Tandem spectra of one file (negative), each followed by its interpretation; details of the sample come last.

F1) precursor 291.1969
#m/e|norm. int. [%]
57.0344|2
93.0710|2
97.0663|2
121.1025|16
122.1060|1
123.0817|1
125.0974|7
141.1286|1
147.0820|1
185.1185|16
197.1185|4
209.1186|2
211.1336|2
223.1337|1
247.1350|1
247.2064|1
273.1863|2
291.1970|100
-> Ion formula C18H27O3-; adduct and structure open. Class: Fatty Acyls. Collision energy 27.5.

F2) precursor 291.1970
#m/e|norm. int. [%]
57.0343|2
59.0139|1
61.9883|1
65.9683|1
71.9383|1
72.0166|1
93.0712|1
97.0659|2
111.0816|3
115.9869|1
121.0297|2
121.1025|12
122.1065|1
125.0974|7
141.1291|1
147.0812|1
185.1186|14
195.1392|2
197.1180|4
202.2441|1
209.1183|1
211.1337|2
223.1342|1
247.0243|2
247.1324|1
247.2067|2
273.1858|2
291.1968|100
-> Ion formula C18H27O3-; adduct and structure open. Class: Fatty Acyls. Collision energy 27.5.

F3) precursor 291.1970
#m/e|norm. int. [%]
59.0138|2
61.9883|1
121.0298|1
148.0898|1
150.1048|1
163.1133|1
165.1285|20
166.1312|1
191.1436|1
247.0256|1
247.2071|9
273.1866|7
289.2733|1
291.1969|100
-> Peaks explained: 247.2071 C17H27O-, 165.1285 C11H17O-. Ion formula C18H27O3-; adduct and structure open. Collision energy 27.5.

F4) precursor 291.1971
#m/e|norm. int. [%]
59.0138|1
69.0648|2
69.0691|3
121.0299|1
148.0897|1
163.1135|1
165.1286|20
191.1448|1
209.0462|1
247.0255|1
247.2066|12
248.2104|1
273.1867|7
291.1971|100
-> Assigned ions: 273.1867 C18H25O2-, 247.2066 C17H27O-, 165.1286 C11H17O-, 121.0299 C7H5O2-. Ion formula C18H27O3-; adduct and structure open. Collision energy 27.5.

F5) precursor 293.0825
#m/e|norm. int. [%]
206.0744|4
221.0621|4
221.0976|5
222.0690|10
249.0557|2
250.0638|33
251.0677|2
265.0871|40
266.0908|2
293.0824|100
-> Ion formula C18H13O4-; adduct and structure open. Collision energy 27.5.

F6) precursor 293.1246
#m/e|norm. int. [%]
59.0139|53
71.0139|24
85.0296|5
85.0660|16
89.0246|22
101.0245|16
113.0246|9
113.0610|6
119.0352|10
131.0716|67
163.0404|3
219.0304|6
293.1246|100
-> Ion formula C12H21O8-; adduct and structure open. Collision energy 27.5.

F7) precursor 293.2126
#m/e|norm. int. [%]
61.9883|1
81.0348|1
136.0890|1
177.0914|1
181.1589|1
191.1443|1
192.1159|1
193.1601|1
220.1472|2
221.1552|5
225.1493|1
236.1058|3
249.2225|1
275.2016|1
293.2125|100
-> Ion formula C18H29O3-; adduct and structure open. Collision energy 27.5.

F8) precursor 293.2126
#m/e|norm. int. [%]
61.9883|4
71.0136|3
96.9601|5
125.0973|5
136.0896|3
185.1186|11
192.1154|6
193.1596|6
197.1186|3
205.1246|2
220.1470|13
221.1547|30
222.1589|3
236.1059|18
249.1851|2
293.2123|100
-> Ion formula C18H29O3-; adduct and structure open. Collision energy 27.5.

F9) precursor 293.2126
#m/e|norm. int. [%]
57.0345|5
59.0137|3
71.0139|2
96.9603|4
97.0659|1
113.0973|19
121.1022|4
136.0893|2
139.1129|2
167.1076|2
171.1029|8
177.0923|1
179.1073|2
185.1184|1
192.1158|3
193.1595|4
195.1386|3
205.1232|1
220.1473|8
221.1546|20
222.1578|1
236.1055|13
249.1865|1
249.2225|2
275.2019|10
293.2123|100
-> Ion formula C18H29O3-; adduct and structure open. Class: Fatty Acyls. Collision energy 27.5.

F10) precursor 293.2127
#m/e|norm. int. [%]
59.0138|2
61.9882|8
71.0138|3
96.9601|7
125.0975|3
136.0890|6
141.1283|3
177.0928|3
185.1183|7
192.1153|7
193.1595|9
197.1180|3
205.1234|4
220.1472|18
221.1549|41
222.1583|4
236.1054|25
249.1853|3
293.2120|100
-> Assigned ions: 221.1549 C14H21O2-, 193.1595 C13H21O-, 185.1183 C10H17O3-. Ion formula C18H29O3-; adduct and structure open. Collision energy 27.5.

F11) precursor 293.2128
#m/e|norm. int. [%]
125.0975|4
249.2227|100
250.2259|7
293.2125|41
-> Ion formula C18H29O3-; adduct and structure open. Collision energy 27.5.

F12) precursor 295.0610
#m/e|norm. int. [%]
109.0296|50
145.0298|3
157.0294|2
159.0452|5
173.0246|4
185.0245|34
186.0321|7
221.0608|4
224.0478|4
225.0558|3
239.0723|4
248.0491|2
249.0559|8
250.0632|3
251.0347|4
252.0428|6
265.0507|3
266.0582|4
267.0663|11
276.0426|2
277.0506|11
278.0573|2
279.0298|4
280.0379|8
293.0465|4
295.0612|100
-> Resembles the [M-H]- spectrum of Brazilein (O=C1C=CC2=C3c4cc(O)c(O)cc4CC3(O)COC2=C1, m/z 283.0612); the precursor differs by +C. 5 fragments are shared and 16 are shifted. Formula C17H12O5, [M-H]-. The scaffold is a hypothesis. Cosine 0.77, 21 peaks. Collision energy 27.5.

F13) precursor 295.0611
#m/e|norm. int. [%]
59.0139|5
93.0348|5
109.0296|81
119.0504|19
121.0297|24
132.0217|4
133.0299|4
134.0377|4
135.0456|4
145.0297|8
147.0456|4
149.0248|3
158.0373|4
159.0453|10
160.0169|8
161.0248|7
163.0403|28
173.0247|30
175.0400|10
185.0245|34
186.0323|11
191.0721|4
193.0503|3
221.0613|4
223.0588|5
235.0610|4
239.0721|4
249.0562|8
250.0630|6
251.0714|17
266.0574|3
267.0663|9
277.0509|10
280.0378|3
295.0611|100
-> Ion formula C17H11O5-; adduct and structure open. Collision energy 27.5.

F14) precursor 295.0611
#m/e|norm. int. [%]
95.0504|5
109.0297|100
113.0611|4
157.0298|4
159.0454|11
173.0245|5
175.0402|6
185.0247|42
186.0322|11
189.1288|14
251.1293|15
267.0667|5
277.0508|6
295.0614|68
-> Ion formula C17H11O5-; adduct and structure open. Collision energy 27.5.

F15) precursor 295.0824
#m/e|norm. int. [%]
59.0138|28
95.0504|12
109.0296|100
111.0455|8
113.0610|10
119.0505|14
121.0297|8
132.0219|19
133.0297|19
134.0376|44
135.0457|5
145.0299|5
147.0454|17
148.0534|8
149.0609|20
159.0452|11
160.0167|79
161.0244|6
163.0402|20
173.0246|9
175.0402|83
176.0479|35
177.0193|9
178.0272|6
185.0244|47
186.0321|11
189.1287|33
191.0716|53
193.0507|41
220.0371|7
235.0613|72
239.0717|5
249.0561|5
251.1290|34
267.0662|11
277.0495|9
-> Ion formula C14H15O7-; adduct and structure open. Collision energy 27.5.

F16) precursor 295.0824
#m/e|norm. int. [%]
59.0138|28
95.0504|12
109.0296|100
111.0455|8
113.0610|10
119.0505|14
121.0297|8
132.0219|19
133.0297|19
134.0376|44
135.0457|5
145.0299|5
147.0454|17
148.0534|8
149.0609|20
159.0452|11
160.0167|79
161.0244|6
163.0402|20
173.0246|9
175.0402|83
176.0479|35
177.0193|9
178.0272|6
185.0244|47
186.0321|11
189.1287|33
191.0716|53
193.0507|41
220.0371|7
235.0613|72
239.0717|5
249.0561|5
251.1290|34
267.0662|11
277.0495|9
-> Assigned ions: 235.0613 C12H11O5-, 193.0507 C10H9O4-, 191.0716 C11H11O3-, 175.0402 C10H7O3-, 109.0296 C6H5O2-, 59.0138 C2H3O2-. Ion formula C14H15O7-; adduct and structure open. Collision energy 27.5.

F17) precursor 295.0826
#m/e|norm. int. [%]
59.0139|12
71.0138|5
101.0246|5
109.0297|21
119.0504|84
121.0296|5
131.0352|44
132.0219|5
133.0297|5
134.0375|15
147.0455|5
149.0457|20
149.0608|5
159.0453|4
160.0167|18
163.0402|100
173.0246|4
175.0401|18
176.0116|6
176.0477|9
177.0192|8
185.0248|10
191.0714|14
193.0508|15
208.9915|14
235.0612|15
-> Ion formula C14H15O7-; adduct and structure open. Collision energy 27.5.

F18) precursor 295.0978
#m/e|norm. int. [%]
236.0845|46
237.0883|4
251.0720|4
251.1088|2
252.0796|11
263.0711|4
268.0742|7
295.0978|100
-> Fragment formulas: 263.0711 C17H11O3-, 251.0720 C16H11O3-. Ion formula C18H15O4-; adduct and structure open. Collision energy 27.5.
